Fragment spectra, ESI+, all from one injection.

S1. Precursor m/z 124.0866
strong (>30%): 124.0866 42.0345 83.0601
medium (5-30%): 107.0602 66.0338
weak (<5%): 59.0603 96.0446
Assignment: Ion formula C6H10N3+; adduct and structure open. Retention time: 110.4 min.
Peaks:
  42.0345 = C2H4N+
  59.0603 = C2H7N2+
  66.0338 = C4H4N+
  83.0601 = C4H7N2+
  107.0602 = C6H7N2+
  124.0866 = C6H10N3+ (precursor)

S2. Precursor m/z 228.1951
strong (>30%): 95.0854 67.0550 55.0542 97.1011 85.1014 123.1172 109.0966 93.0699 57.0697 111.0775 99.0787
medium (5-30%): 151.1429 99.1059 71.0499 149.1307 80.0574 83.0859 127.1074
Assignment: Ion formula C13H26NO2+; adduct and structure open. Retention time: 110.4 min.
Peaks:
  55.0542 = C4H7+
  57.0697 = C4H9+
  67.0550 = C5H7+
  71.0499 = C4H7O+
  83.0859 = C6H11+
  85.1014 = C6H13+
  93.0699 = C7H9+
  95.0854 = C7H11+
  97.1011 = C7H13+
  123.1172 = C9H15+

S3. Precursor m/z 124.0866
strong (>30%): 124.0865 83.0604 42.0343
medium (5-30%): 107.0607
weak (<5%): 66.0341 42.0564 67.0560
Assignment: Ion formula C6H10N3+; adduct and structure open. Retention time: 110.4 min.
Peaks:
  42.0343 = C2H4N+
  66.0341 = C4H4N+
  83.0604 = C4H7N2+
  107.0607 = C6H7N2+
  124.0865 = C6H10N3+ (precursor)

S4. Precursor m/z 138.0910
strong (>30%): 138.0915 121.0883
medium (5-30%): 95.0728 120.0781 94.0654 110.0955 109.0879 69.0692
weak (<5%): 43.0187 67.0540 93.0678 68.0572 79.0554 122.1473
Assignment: Ion C8H12NO+, likely [M+H]+ of C8H11NO; structure open. Retention time: 110.4 min.
Structure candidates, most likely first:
  2,4,6-Trimethylpyridine 1-oxide, Cc1cc(C)[n+]([O-])c(C)c1 as [M+H]+ 0.25
  1-hydroxy-2,4,5-trimethylpyridin-1-ium, Cc1cc(C)[n+](O)cc1C as [M]+ 0.13
  1-hydroxy-2,3,6-trimethylpyridin-1-ium, Cc1ccc(C)[n+](O)c1C as [M]+ 0.09
  1-hydroxy-2,3,4-trimethylpyridin-1-ium, Cc1cc[n+](O)c(C)c1C as [M]+ 0.07
  2,3,5-trimethyl-1-oxidopyridin-1-ium, Cc1cc(C)c(C)[n+]([O-])c1 as [M+H]+ 0.04
  not listed 0.42
Peaks:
  43.0187 = C2H3O+
  67.0540 = C5H7+
  69.0692 = C5H9+
  94.0654 = C6H8N+
  110.0955 = C7H12N+
  121.0883 = C8H11N+•
  138.0915 = C8H12NO+ (precursor)

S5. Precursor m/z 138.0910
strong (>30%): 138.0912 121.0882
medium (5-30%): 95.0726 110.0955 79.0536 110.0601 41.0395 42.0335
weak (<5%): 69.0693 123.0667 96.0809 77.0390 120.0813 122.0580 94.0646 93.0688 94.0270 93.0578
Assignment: Ion C8H12NO+, likely [M+H]+ of C8H11NO; structure open. Retention time: 110.4 min.
Structure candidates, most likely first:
  2,4,6-Trimethylpyridine 1-oxide, Cc1cc(C)[n+]([O-])c(C)c1 as [M+H]+ 0.25
  1-hydroxy-2,4,5-trimethylpyridin-1-ium, Cc1cc(C)[n+](O)cc1C as [M]+ 0.13
  1-hydroxy-2,3,6-trimethylpyridin-1-ium, Cc1ccc(C)[n+](O)c1C as [M]+ 0.09
  1-hydroxy-2,3,4-trimethylpyridin-1-ium, Cc1cc[n+](O)c(C)c1C as [M]+ 0.07
  2,3,5-trimethyl-1-oxidopyridin-1-ium, Cc1cc(C)c(C)[n+]([O-])c1 as [M+H]+ 0.04
  not listed 0.42
Peaks:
  42.0335 = C2H4N+
  69.0693 = C5H9+
  77.0390 = C6H5+
  79.0536 = C6H7+
  93.0688 = C7H9+
  94.0646 = C6H8N+
  96.0809 = C6H10N+
  110.0601 = C6H8NO+
  110.0955 = C7H12N+
  120.0813 = C8H10N+
  121.0882 = C8H11N+•
  138.0912 = C8H12NO+ (precursor)

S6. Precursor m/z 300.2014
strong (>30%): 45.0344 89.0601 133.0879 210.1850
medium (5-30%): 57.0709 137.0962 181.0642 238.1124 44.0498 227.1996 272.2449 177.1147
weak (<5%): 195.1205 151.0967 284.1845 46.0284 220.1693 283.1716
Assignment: Ion formula C12H30NO7+; adduct and structure open. Retention time: 110.5 min.
Peaks:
  45.0344 = C2H5O+
  89.0601 = C4H9O2+
  137.0962 = C9H13O+
  151.0967 = C6H15O4+

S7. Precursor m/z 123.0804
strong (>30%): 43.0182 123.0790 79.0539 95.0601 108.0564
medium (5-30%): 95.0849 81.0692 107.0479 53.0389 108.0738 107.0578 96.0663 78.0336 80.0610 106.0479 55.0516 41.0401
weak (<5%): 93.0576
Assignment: Ion formula C8H11O+; adduct and structure open. Retention time: 110.5 min.
Peaks:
  43.0182 = C2H3O+
  53.0389 = C4H5+
  79.0539 = C6H7+
  81.0692 = C6H9+
  95.0849 = C7H11+
  108.0564 = C7H8O+•
  123.0790 = C8H11O+ (precursor)

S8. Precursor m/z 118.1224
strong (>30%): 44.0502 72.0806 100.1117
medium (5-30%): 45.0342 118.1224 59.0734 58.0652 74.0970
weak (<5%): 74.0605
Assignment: N,N-Diethylethanolamine, C6H15NO, [M+H]+, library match (level 2). SMILES CCN(CC)CCO. (Organic nitrogen compounds / Organonitrogen compounds). Retention time: 110.5 min.
Peaks:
  44.0502 = C2H6N+
  45.0342 = C2H5O+
  58.0652 = C3H8N+
  72.0806 = C4H10N+
  74.0970 = C4H12N+
  100.1117 = C6H14N+
  118.1224 = C6H16NO+ (precursor)

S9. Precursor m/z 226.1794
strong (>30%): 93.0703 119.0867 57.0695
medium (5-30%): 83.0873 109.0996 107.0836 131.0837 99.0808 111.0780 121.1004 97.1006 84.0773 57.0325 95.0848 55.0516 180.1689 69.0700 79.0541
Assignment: Ion formula C13H24NO2+; adduct and structure open. Retention time: 110.6 min.
Peaks:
  57.0325 = C3H5O+
  57.0695 = C4H9+
  69.0700 = C5H9+
  79.0541 = C6H7+
  93.0703 = C7H9+
  95.0848 = C7H11+
  97.1006 = C7H13+
  99.0808 = C6H11O+
  121.1004 = C9H13+

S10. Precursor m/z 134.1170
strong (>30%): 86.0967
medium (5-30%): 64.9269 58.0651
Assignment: Ion C6H16NO2+, likely [M+H]+ of C6H15NO2; structure open. Retention time: 110.6 min.
Peaks:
  58.0651 = C3H8N+
  86.0967 = C5H12N+

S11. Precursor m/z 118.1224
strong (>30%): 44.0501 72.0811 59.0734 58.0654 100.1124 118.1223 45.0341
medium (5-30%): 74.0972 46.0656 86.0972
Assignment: Putatively N,N-Diethylethanolamine (C6H15NO, [M+H]+): C(O)CN(CC)CC. Compound class: Organic nitrogen compounds > Organonitrogen compounds. Retention time: 110.6 min.
Peaks:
  44.0501 = C2H6N+
  45.0341 = C2H5O+
  46.0656 = C2H8N+
  58.0654 = C3H8N+
  72.0811 = C4H10N+
  74.0972 = C4H12N+
  100.1124 = C6H14N+
  118.1223 = C6H16NO+ (precursor)

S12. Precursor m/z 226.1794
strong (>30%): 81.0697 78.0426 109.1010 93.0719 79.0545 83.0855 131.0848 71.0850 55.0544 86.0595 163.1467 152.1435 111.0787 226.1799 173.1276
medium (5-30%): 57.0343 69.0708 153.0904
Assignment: Ion formula C13H24NO2+; adduct and structure open. Retention time: 110.6 min.
Peaks:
  55.0544 = C4H7+
  57.0343 = C3H5O+
  71.0850 = C5H11+
  79.0545 = C6H7+
  81.0697 = C6H9+
  83.0855 = C6H11+
  86.0595 = C4H8NO+
  109.1010 = C8H13+
  131.0848 = C10H11+
  152.1435 = C10H18N+
  153.0904 = C9H13O2+
  226.1799 = C13H24NO2+ (precursor)

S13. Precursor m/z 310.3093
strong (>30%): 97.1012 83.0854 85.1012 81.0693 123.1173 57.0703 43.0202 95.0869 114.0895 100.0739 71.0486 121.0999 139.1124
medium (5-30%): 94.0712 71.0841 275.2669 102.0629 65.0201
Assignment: Ion formula C20H40NO+; adduct and structure open. Retention time: 110.7 min.
Peaks:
  57.0703 = C4H9+
  71.0486 = C4H7O+
  81.0693 = C6H9+
  83.0854 = C6H11+
  85.1012 = C6H13+
  97.1012 = C7H13+
  123.1173 = C9H15+
  139.1124 = C9H15O+

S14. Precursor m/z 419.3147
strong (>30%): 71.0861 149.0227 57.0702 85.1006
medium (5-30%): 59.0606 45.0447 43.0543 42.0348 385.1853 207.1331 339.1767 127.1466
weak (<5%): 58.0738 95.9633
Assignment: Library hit: Bis(3,5,5-trimethylhexyl) phthalate; C26H42O4; [M+H]+; CC(CCOC(=O)c1ccccc1C(=O)OCCC(C)CC(C)(C)C)CC(C)(C)C. Stereochemistry is not determined. Retention time: 110.7 min.
Peaks:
  43.0543 = C3H7+
  57.0702 = C4H9+
  71.0861 = C5H11+
  85.1006 = C6H13+
  149.0227 = C8H5O3+

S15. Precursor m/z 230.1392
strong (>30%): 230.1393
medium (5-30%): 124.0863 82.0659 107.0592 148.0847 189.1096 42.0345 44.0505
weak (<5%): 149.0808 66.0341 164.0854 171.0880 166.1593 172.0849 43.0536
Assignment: Ion formula C12H16N5+; adduct and structure open. Likely class: Diazines. Retention time: 110.8 min.
Peaks:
  42.0345 = C2H4N+
  43.0536 = C3H7+
  66.0341 = C4H4N+
  82.0659 = C5H8N+
  107.0592 = C6H7N2+
  124.0863 = C6H10N3+
  230.1393 = C12H16N5+ (precursor)

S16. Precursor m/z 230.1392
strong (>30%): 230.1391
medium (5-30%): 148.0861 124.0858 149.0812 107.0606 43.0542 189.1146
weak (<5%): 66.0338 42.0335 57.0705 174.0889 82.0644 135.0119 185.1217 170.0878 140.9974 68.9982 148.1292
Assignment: Ion formula C12H16N5+; adduct and structure open. Likely class: Diazines. Retention time: 110.8 min.
Peaks:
  42.0335 = C2H4N+
  43.0542 = C3H7+
  57.0705 = C4H9+
  66.0338 = C4H4N+
  82.0644 = C5H8N+
  107.0606 = C6H7N2+
  124.0858 = C6H10N3+
  148.0861 = C8H10N3+
  149.0812 = C7H9N4+
  174.0889 = C9H10N4+•
  230.1391 = C12H16N5+ (precursor)

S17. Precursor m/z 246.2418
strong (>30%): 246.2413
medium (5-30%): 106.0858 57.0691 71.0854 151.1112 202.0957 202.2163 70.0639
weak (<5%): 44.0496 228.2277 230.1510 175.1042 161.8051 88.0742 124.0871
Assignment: Ion C14H32NO2+, likely [M+H]+ of C14H31NO2; structure open. Retention time: 110.9 min.
Structure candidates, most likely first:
  2-[decyl(2-hydroxyethyl)amino]ethanol, CCCCCCCCCCN(CCO)CCO as [M+H]+ 0.34
  Myristic acid, CCCCCCCCCCCCCC(=O)O as [M+NH4]+ 0.10
  2-[2-butylhexyl(2-hydroxyethyl)amino]ethanol, CCCCC(CCCC)CN(CCO)CCO as [M+H]+ 0.04
  not listed 0.52
Peaks:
  44.0496 = C2H6N+
  57.0691 = C4H9+
  71.0854 = C5H11+
  106.0858 = C4H12NO2+
  202.2163 = C12H28NO+
  246.2413 = C14H32NO2+ (precursor)

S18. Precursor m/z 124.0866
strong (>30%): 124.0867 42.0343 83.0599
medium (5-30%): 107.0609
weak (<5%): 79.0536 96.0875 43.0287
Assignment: Ion formula C6H10N3+; adduct and structure open. Retention time: 110.9 min.
Peaks:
  42.0343 = C2H4N+
  83.0599 = C4H7N2+
  107.0609 = C6H7N2+
  124.0867 = C6H10N3+ (precursor)

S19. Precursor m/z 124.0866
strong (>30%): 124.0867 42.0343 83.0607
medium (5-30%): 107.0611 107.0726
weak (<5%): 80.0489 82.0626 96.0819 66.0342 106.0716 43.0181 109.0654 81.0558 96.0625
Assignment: Ion formula C6H10N3+; adduct and structure open. Retention time: 110.9 min.
Peaks:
  42.0343 = C2H4N+
  66.0342 = C4H4N+
  80.0489 = C5H6N+
  83.0607 = C4H7N2+
  107.0611 = C6H7N2+
  124.0867 = C6H10N3+ (precursor)

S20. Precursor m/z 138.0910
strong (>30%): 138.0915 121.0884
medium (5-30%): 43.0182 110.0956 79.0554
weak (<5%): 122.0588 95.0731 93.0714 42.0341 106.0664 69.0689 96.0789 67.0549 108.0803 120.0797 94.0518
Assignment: Ion C8H12NO+, likely [M+H]+ of C8H11NO; structure open. Retention time: 111.0 min.
Structure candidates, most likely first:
  2,4,6-Trimethylpyridine 1-oxide, Cc1cc(C)[n+]([O-])c(C)c1 as [M+H]+ 0.25
  1-hydroxy-2,4,5-trimethylpyridin-1-ium, Cc1cc(C)[n+](O)cc1C as [M]+ 0.13
  1-hydroxy-2,3,6-trimethylpyridin-1-ium, Cc1ccc(C)[n+](O)c1C as [M]+ 0.09
  1-hydroxy-2,3,4-trimethylpyridin-1-ium, Cc1cc[n+](O)c(C)c1C as [M]+ 0.07
  2,3,5-trimethyl-1-oxidopyridin-1-ium, Cc1cc(C)c(C)[n+]([O-])c1 as [M+H]+ 0.04
  not listed 0.42
Peaks:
  42.0341 = C2H4N+
  43.0182 = C2H3O+
  67.0549 = C5H7+
  69.0689 = C5H9+
  108.0803 = C7H10N+
  110.0956 = C7H12N+
  120.0797 = C8H10N+
  121.0884 = C8H11N+•
  122.0588 = C7H8NO+
  138.0915 = C8H12NO+ (precursor)

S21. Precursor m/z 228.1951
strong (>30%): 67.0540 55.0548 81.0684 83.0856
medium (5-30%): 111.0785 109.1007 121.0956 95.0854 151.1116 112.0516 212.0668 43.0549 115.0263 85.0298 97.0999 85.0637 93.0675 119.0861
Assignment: Ion formula C13H26NO2+; adduct and structure open. Retention time: 111.0 min.
Peaks:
  43.0549 = C3H7+
  55.0548 = C4H7+
  67.0540 = C5H7+
  83.0856 = C6H11+
  85.0637 = C5H9O+
  95.0854 = C7H11+
  109.1007 = C8H13+
  119.0861 = C9H11+
  151.1116 = C10H15O+

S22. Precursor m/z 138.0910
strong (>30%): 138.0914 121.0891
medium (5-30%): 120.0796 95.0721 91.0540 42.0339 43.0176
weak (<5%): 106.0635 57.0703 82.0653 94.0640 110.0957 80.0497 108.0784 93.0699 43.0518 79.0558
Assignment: Ion C8H12NO+, likely [M+H]+ of C8H11NO; structure open. Retention time: 111.0 min.
Structure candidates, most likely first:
  2,4,6-Trimethylpyridine 1-oxide, Cc1cc(C)[n+]([O-])c(C)c1 as [M+H]+ 0.25
  1-hydroxy-2,4,5-trimethylpyridin-1-ium, Cc1cc(C)[n+](O)cc1C as [M]+ 0.13
  1-hydroxy-2,3,6-trimethylpyridin-1-ium, Cc1ccc(C)[n+](O)c1C as [M]+ 0.09
  1-hydroxy-2,3,4-trimethylpyridin-1-ium, Cc1cc[n+](O)c(C)c1C as [M]+ 0.07
  2,3,5-trimethyl-1-oxidopyridin-1-ium, Cc1cc(C)c(C)[n+]([O-])c1 as [M+H]+ 0.04
  not listed 0.42
Peaks:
  42.0339 = C2H4N+
  43.0176 = C2H3O+
  57.0703 = C4H9+
  80.0497 = C5H6N+
  82.0653 = C5H8N+
  91.0540 = C7H7+
  93.0699 = C7H9+
  94.0640 = C6H8N+
  110.0957 = C7H12N+
  120.0796 = C8H10N+
  121.0891 = C8H11N+•
  138.0914 = C8H12NO+ (precursor)

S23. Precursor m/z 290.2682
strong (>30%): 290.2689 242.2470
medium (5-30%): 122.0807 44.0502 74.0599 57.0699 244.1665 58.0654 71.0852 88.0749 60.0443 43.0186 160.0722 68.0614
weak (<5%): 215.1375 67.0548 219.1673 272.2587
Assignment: Ion formula C16H36NO3+; adduct and structure open. Likely class: Organonitrogen compounds. Retention time: 111.0 min.
Peaks:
  43.0186 = C2H3O+
  44.0502 = C2H6N+
  57.0699 = C4H9+
  58.0654 = C3H8N+
  60.0443 = C2H6NO+
  67.0548 = C5H7+
  71.0852 = C5H11+
  74.0599 = C3H8NO+
  88.0749 = C4H10NO+
  122.0807 = C4H12NO3+
  242.2470 = C15H32NO+
  272.2587 = C16H34NO2+
  290.2689 = C16H36NO3+ (precursor)

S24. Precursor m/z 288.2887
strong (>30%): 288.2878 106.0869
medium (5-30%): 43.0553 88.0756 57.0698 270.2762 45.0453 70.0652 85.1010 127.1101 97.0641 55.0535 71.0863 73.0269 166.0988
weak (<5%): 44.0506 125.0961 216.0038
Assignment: Ion formula C17H38NO2+; adduct and structure open. Retention time: 111.1 min.
Peaks:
  55.0535 = C4H7+
  57.0698 = C4H9+
  71.0863 = C5H11+
  85.1010 = C6H13+
  97.0641 = C6H9O+
  125.0961 = C8H13O+
  288.2878 = C17H38NO2+ (precursor)

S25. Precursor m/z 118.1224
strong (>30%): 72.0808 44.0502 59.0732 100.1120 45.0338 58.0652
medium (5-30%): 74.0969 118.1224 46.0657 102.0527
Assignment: [M+H]+, C6H15NO, CCN(CC)CCO, N,N-Diethylethanolamine [level 2]. Belongs to Organic nitrogen compounds / Organonitrogen compounds. Retention time: 111.1 min.
Peaks:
  44.0502 = C2H6N+
  45.0338 = C2H5O+
  46.0657 = C2H8N+
  58.0652 = C3H8N+
  72.0808 = C4H10N+
  74.0969 = C4H12N+
  100.1120 = C6H14N+
  118.1224 = C6H16NO+ (precursor)

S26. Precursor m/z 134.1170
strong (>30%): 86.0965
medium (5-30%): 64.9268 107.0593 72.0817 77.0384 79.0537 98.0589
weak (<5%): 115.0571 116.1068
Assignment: Ion C6H16NO2+, likely [M+H]+ of C6H15NO2; structure open. Retention time: 111.1 min.
Peaks:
  86.0965 = C5H12N+
  116.1068 = C6H14NO+

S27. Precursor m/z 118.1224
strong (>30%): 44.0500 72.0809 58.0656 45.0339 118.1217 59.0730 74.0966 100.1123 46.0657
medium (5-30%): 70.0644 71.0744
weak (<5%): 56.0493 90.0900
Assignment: [M+H]+ of N,N-Diethylethanolamine (C6H15NO); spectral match. CCN(CC)CCO No standard was run, so an isomer is possible. Class: Organic nitrogen compounds > Organonitrogen compounds. Retention time: 111.1 min.
Peaks:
  44.0500 = C2H6N+
  45.0339 = C2H5O+
  46.0657 = C2H8N+
  56.0493 = C3H6N+
  58.0656 = C3H8N+
  70.0644 = C4H8N+
  72.0809 = C4H10N+
  74.0966 = C4H12N+
  100.1123 = C6H14N+
  118.1217 = C6H16NO+ (precursor)

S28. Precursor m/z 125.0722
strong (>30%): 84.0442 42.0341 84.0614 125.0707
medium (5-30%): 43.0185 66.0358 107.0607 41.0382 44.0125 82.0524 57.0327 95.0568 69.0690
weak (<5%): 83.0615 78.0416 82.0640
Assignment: Ion formula C6H9N2O+; adduct and structure open. Retention time: 111.1 min.
Peaks:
  41.0382 = C3H5+
  42.0341 = C2H4N+
  43.0185 = C2H3O+
  44.0125 = CH2NO+
  57.0327 = C3H5O+
  69.0690 = C5H9+
  82.0640 = C5H8N+
  84.0442 = C4H6NO+
  107.0607 = C6H7N2+
  125.0707 = C6H9N2O+ (precursor)

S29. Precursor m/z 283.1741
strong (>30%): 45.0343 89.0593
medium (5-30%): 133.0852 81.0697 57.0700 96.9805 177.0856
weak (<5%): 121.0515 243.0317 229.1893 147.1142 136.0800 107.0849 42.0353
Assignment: [M+H]+ of C12H26O7: Hexaethylene glycol, OCCOCCOCCOCCOCCOCCO, or an isomer much like it. Likely class: Organooxygen compounds. Retention time: 111.2 min.
Structure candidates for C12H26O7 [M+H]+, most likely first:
  Hexaethylene glycol, OCCOCCOCCOCCOCCOCCO 0.47
  not listed 0.53
Peaks:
  45.0343 = C2H5O+
  57.0700 = C4H9+
  81.0697 = C6H9+
  89.0593 = C4H9O2+
  133.0852 = C6H13O3+

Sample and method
Species: Homo sapiens
Acquired on: 6545 Q-TOF LC/MS
Title: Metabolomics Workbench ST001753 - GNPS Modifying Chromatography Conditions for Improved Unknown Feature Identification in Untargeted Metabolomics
